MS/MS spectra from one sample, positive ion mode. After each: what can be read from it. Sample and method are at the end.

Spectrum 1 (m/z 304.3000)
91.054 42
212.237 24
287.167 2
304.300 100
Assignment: Benzododecinium, CCCCCCCCCCCC[N+](C)(C)Cc1ccccc1 or a close isomer (C21H38N, [M]+). Class: Benzene and substituted derivatives. RT = 593 s.
Ranked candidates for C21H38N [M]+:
  0.95 Benzododecinium, CCCCCCCCCCCC[N+](C)(C)Cc1ccccc1
  0.05 none of these
Peak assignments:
  m/z 304.300 precursor
  m/z 212.237 C14H30N+ loss of C7H8
  m/z 91.054 C7H7+

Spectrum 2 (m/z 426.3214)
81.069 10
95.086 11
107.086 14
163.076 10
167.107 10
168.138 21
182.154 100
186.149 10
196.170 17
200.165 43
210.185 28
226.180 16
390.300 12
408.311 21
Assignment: Composition C24H44NO5+; not identified further. RT = 594 s.
Peak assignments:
  m/z 408.311 C24H42NO4+ loss of H2O
  m/z 390.300 C24H40NO3+ loss of 2 H2O
  m/z 226.180 C13H24NO2+
  m/z 210.185 C13H24NO+
  m/z 200.165 C11H22NO2+
  m/z 196.170 C12H22NO+
  m/z 186.149 C10H20NO2+
  m/z 182.154 C11H20NO+
  m/z 168.138 C10H18NO+
  m/z 167.107 C10H15O2+
  m/z 163.076 C10H11O2+
  m/z 107.086 C8H11+
  m/z 95.086 C7H11+
  m/z 81.069 C6H9+

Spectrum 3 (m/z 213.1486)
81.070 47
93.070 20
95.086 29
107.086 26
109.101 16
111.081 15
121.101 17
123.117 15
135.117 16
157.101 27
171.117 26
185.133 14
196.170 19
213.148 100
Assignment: Composition C12H21O3+; not identified further. RT = 593 s.
Peak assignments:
  m/z 213.148 precursor
  m/z 135.117 C10H15+ loss of C2H6O3
  m/z 123.117 C9H15+ loss of C3H6O3
  m/z 111.081 C7H11O+ loss of C5H10O2
  m/z 109.101 C8H13+ loss of C4H8O3
  m/z 107.086 C8H11+ loss of C4H10O3
  m/z 95.086 C7H11+ loss of C5H10O3
  m/z 93.070 C7H9+ loss of C5H12O3
  m/z 81.070 C6H9+ loss of C6H12O3

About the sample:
Source given for the study: environmental samples
MS platform: Q Exactive
Study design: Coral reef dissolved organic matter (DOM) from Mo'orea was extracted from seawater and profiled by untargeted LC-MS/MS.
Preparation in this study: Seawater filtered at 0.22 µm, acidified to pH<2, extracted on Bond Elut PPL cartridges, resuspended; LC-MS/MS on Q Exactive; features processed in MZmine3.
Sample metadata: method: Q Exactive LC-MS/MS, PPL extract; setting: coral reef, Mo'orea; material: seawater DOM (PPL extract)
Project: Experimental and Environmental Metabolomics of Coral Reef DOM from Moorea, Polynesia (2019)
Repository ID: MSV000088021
